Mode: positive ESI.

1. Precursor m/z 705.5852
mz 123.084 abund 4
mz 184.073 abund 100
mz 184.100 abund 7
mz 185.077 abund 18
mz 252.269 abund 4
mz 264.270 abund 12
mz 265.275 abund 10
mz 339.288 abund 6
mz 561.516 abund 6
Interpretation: Level 3: SM 34:0;O2 | C39H81N2O6P | [M+H]+. Only the total of carbons and double bonds is known. Eluted at 11.0 min.
Peaks:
264.270 C18H34N+
252.269 C17H34N+

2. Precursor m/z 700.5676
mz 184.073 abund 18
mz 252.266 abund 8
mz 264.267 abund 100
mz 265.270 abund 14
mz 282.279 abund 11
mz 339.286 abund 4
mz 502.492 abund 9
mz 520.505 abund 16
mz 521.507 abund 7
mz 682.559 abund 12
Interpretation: Lipid: HexCer 18:1;O2/16:0 (C40H77NO8, [M+H]+). Eluted at 11.0 min.
Peaks:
282.279 C18H36NO+

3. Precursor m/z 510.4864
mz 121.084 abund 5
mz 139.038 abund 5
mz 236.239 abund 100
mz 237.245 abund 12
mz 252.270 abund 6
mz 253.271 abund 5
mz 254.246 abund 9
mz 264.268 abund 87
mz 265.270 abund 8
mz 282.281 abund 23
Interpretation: Lipid: Cer 32:1;O2 (C32H63NO3, [M+H]+). Only the total of carbons and double bonds is known. Eluted at 11.4 min.
Peaks:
282.281 C18H36NO+
264.268 C18H34N+
252.270 C17H34N+

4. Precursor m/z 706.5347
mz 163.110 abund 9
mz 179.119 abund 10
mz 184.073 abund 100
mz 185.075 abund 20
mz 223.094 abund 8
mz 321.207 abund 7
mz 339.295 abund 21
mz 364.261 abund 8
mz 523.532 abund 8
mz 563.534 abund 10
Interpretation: Fragments are those of a phosphatidylcholine. Mass fits PC 30:0, C38H76NO8P, as [M+H]+. Eluted at 11.4 min.
Peaks:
364.261 C18H39NO4P+
321.207 C19H29O4+
184.073 C5H15NO4P+

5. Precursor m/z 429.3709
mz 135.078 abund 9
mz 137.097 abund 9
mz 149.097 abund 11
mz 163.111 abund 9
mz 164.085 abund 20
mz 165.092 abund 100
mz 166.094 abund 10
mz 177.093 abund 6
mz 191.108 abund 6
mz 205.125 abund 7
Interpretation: Ion formula C29H49O2+; adduct and structure open. Confidence 0.99. Eluted at 11.8 min.
Peaks:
191.108 C12H15O2+
165.092 C10H13O2+
137.097 C9H13O+

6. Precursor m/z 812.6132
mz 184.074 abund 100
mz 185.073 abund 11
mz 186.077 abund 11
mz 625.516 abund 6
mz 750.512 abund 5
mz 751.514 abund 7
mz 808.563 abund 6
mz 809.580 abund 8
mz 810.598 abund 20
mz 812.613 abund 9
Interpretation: PC 38:3, C46H86NO8P, [M+H]+; phosphatidylcholine by its class-specific fragments. Eluted at 12.1 min.
Peaks:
812.613 C46H87NO8P+ (precursor)
625.516 C34H74O7P+
184.074 C5H15NO4P+

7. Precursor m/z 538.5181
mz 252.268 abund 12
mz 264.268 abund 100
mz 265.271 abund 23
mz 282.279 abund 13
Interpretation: Fragments are those of a ceramide. Mass fits Cer 18:1;O2/16:0, C34H67NO3, as [M+H]+. Double-bond positions are not determined. Eluted at 12.6 min.
Peaks:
282.279 C18H36NO+
264.268 C18H34N+
252.268 C17H34N+

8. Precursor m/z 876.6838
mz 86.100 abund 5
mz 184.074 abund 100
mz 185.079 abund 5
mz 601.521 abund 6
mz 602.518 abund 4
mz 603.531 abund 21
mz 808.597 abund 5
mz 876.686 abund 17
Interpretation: [M+H]+ of PC O-44:6, C52H94NO7P (rule-based lipid annotation). Only the total of carbons and double bonds is known. Eluted at 13.3 min.
Peaks:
876.686 C52H95NO7P+ (precursor)
602.518 C38H68NO4+
601.521 C39H69O4+
184.074 C5H15NO4P+

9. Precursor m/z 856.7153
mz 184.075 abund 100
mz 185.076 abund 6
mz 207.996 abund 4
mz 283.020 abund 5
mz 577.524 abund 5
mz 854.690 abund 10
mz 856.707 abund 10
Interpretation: Lipid: PC O-42:2 (C50H98NO7P, [M+H]+). Eluted at 13.3 min.
Peaks:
184.075 C5H15NO4P+

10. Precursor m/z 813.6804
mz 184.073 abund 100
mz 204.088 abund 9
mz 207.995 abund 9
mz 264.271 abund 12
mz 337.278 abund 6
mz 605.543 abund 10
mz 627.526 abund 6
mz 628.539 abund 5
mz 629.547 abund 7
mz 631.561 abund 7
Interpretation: SM 42:2;O2, C47H93N2O6P, [M+H]+; sphingomyelin by its class-specific fragments. Eluted at 13.4 min.
Peaks:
627.526 C36H72N2O4P+
184.073 C5H15NO4P+

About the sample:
Source: Homo sapiens
Mass spectrometer: maXis
Preparation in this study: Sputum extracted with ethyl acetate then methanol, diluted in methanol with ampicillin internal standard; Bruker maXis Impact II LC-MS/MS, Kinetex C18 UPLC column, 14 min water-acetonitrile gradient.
This injection: clinical group: cystic fibrosis; method: Bruker maXis Impact II, C18 reversed-phase LC-MS/MS; extract: ethyl acetate and methanol; material: sputum
Data set: Longitudinal CF Sputum Samples
Repository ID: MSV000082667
